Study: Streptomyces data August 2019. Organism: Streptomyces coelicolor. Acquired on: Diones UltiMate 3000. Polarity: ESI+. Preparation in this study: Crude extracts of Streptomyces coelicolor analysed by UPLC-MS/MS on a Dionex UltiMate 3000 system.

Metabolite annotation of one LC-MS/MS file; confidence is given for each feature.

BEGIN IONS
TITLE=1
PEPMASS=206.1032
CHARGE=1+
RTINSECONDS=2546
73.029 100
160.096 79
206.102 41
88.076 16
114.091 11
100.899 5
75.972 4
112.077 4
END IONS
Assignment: C8H16NO5+; most likely C8H15NO5 as [M+H]+. No structure assigned. Class: Carboxylic acids and derivatives.
Candidates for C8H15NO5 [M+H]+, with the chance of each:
- O=COCCN(CCO)CCOC=O (in silico) (0.12)
- not listed (0.88)
Fragment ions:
- 206.102 = C8H16NO5+ (precursor)
- 160.096 = C7H14NO3+ (CH2O2 lost)
- 114.091 = C6H12NO+ (C2H4O4 lost)
- 88.076 = C4H10NO+
- 73.029 = C3H5O2+

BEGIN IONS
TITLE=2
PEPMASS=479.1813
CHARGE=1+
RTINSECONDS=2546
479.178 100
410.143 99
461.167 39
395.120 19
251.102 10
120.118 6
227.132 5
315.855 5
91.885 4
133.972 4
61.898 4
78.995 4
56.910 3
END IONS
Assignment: No confident match or formula.

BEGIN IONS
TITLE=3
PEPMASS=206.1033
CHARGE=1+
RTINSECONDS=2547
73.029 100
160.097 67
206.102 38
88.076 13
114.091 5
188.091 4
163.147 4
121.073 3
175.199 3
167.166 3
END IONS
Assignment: C8H16NO5+; most likely C8H15NO5 as [M+H]+. No structure assigned.
Candidates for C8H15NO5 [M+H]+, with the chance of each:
- O=COCCN(CCO)CCOC=O (in silico) (0.12)
- not listed (0.88)
Fragment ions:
- 206.102 = C8H16NO5+ (precursor)
- 188.091 = C8H14NO4+ (H2O lost)
- 160.097 = C7H14NO3+ (CH2O2 lost)
- 114.091 = C6H12NO+ (C2H4O4 lost)
- 88.076 = C4H10NO+
- 73.029 = C3H5O2+

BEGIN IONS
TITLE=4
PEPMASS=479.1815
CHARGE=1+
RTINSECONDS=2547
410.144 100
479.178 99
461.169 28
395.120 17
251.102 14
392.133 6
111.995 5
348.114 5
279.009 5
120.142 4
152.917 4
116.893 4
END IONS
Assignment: Not annotated.

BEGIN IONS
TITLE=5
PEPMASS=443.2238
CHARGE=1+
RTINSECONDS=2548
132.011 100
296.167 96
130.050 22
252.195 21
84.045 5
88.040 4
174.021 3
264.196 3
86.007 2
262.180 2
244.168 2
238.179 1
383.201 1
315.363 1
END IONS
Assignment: No annotation.

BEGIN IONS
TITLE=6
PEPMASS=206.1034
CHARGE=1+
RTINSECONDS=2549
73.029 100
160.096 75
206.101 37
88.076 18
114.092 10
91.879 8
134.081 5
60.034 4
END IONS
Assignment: C8H16NO5+; most likely C8H15NO5 as [M+H]+. No structure assigned. Class: Carboxylic acids and derivatives.
Candidates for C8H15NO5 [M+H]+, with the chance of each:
- O=COCCN(CCO)CCOC=O (in silico) (0.12)
- not listed (0.88)
Fragment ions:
- 206.101 = C8H16NO5+ (precursor)
- 160.096 = C7H14NO3+ (CH2O2 lost)
- 134.081 = C5H12NO3+ (C3H4O2 lost)
- 114.092 = C6H12NO+ (C2H4O4 lost)
- 88.076 = C4H10NO+
- 73.029 = C3H5O2+

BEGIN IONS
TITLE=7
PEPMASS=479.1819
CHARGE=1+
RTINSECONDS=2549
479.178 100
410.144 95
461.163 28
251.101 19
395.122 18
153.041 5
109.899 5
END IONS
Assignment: No annotation.

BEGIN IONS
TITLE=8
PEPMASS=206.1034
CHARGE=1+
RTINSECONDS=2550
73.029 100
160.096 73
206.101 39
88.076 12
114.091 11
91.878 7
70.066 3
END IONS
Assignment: C8H16NO5+; most likely C8H15NO5 as [M+H]+. No structure assigned.
Candidates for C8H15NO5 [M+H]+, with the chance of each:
- O=COCCN(CCO)CCOC=O (in silico) (0.12)
- not listed (0.88)
Fragment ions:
- 206.101 = C8H16NO5+ (precursor)
- 160.096 = C7H14NO3+ (CH2O2 lost)
- 114.091 = C6H12NO+ (C2H4O4 lost)
- 88.076 = C4H10NO+
- 73.029 = C3H5O2+

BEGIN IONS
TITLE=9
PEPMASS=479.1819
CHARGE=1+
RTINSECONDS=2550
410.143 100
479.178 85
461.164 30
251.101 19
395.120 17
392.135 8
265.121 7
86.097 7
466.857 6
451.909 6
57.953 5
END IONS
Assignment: Not annotated.

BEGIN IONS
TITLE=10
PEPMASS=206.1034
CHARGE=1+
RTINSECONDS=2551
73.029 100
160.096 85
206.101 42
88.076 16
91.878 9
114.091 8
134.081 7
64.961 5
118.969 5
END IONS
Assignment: C8H16NO5+; most likely C8H15NO5 as [M+H]+. No structure assigned.
Candidates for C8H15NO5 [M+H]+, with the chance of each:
- O=COCCN(CCO)CCOC=O (in silico) (0.12)
- not listed (0.88)
Fragment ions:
- 206.101 = C8H16NO5+ (precursor)
- 160.096 = C7H14NO3+ (CH2O2 lost)
- 134.081 = C5H12NO3+ (C3H4O2 lost)
- 114.091 = C6H12NO+ (C2H4O4 lost)
- 88.076 = C4H10NO+
- 73.029 = C3H5O2+

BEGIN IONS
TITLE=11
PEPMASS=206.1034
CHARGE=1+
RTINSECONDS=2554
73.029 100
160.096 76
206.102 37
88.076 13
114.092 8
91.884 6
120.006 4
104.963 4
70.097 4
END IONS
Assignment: C8H16NO5+; most likely C8H15NO5 as [M+H]+. No structure assigned. Class: Carboxylic acids and derivatives.
Candidates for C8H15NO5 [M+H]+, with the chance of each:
- O=COCCN(CCO)CCOC=O (in silico) (0.12)
- not listed (0.88)
Fragment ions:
- 206.102 = C8H16NO5+ (precursor)
- 160.096 = C7H14NO3+ (CH2O2 lost)
- 114.092 = C6H12NO+ (C2H4O4 lost)
- 88.076 = C4H10NO+
- 73.029 = C3H5O2+

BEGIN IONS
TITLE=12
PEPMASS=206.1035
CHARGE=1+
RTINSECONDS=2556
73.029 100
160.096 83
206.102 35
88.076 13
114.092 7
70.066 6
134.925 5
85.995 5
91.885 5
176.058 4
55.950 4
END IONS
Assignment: C8H16NO5+; most likely C8H15NO5 as [M+H]+. No structure assigned. Class: Carboxylic acids and derivatives.
Candidates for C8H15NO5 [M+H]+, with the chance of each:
- O=COCCN(CCO)CCOC=O (in silico) (0.12)
- not listed (0.88)
Fragment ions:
- 206.102 = C8H16NO5+ (precursor)
- 160.096 = C7H14NO3+ (CH2O2 lost)
- 114.092 = C6H12NO+ (C2H4O4 lost)
- 88.076 = C4H10NO+
- 73.029 = C3H5O2+
- 70.066 = C4H8N+

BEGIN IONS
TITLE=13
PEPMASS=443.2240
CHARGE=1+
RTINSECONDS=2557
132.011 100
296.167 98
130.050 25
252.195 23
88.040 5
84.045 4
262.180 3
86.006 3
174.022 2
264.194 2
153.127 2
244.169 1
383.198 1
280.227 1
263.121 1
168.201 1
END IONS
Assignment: Unassigned.

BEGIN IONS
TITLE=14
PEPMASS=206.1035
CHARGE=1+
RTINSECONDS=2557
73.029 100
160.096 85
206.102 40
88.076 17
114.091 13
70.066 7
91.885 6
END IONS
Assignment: C8H16NO5+; most likely C8H15NO5 as [M+H]+. No structure assigned. Class: Carboxylic acids and derivatives.
Candidates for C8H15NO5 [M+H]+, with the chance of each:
- O=COCCN(CCO)CCOC=O (in silico) (0.12)
- not listed (0.88)
Fragment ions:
- 206.102 = C8H16NO5+ (precursor)
- 160.096 = C7H14NO3+ (CH2O2 lost)
- 114.091 = C6H12NO+ (C2H4O4 lost)
- 88.076 = C4H10NO+
- 73.029 = C3H5O2+
- 70.066 = C4H8N+

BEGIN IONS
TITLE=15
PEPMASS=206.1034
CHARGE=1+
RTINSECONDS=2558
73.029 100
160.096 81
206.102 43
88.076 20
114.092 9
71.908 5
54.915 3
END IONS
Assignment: C8H16NO5+; most likely C8H15NO5 as [M+H]+. No structure assigned. Class: Carboxylic acids and derivatives.
Candidates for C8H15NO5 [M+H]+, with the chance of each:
- O=COCCN(CCO)CCOC=O (in silico) (0.12)
- not listed (0.88)
Fragment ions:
- 206.102 = C8H16NO5+ (precursor)
- 160.096 = C7H14NO3+ (CH2O2 lost)
- 114.092 = C6H12NO+ (C2H4O4 lost)
- 88.076 = C4H10NO+
- 73.029 = C3H5O2+

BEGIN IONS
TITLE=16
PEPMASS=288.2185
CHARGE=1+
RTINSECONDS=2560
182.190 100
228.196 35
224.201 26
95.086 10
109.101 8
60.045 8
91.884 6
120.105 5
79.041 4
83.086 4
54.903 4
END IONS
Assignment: Ion formula C15H30NO4+; adduct and structure open. Class: Carboxylic acids and derivatives.
Fragment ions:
- 228.196 = C13H26NO2+ (C2H4O2 lost)
- 224.201 = C14H26NO+ (CH2O2 + H2O lost)
- 182.190 = C12H24N+
- 109.101 = C8H13+
- 95.086 = C7H11+
- 83.086 = C6H11+
- 60.045 = C2H6NO+

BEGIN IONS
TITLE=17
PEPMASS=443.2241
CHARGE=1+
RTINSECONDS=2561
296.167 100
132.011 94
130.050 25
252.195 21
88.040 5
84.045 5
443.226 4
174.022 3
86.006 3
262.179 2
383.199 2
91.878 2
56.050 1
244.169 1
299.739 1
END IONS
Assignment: Unknown.

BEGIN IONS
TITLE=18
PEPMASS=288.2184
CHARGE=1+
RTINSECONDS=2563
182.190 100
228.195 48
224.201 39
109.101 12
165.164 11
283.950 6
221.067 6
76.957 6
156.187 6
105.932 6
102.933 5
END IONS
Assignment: Ion formula C15H30NO4+; adduct and structure open. Class: Carboxylic acids and derivatives.
Fragment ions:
- 228.195 = C13H26NO2+ (C2H4O2 lost)
- 224.201 = C14H26NO+ (CH2O2 + H2O lost)
- 182.190 = C12H24N+
- 165.164 = C12H21+
- 109.101 = C8H13+

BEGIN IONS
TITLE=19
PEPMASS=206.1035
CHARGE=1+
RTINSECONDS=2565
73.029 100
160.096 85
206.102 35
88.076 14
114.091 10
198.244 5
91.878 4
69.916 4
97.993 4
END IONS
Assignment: C8H16NO5+; most likely C8H15NO5 as [M+H]+. No structure assigned. Class: Carboxylic acids and derivatives.
Candidates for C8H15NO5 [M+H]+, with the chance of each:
- O=COCCN(CCO)CCOC=O (in silico) (0.12)
- not listed (0.88)
Fragment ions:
- 206.102 = C8H16NO5+ (precursor)
- 160.096 = C7H14NO3+ (CH2O2 lost)
- 114.091 = C6H12NO+ (C2H4O4 lost)
- 88.076 = C4H10NO+
- 73.029 = C3H5O2+

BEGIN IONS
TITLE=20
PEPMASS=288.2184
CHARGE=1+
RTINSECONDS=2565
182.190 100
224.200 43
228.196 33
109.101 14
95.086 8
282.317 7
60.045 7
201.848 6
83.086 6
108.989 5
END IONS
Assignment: Ion formula C15H30NO4+; adduct and structure open. Class: Carboxylic acids and derivatives.
Fragment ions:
- 228.196 = C13H26NO2+ (C2H4O2 lost)
- 224.200 = C14H26NO+ (CH2O2 + H2O lost)
- 182.190 = C12H24N+
- 109.101 = C8H13+
- 95.086 = C7H11+
- 83.086 = C6H11+
- 60.045 = C2H6NO+
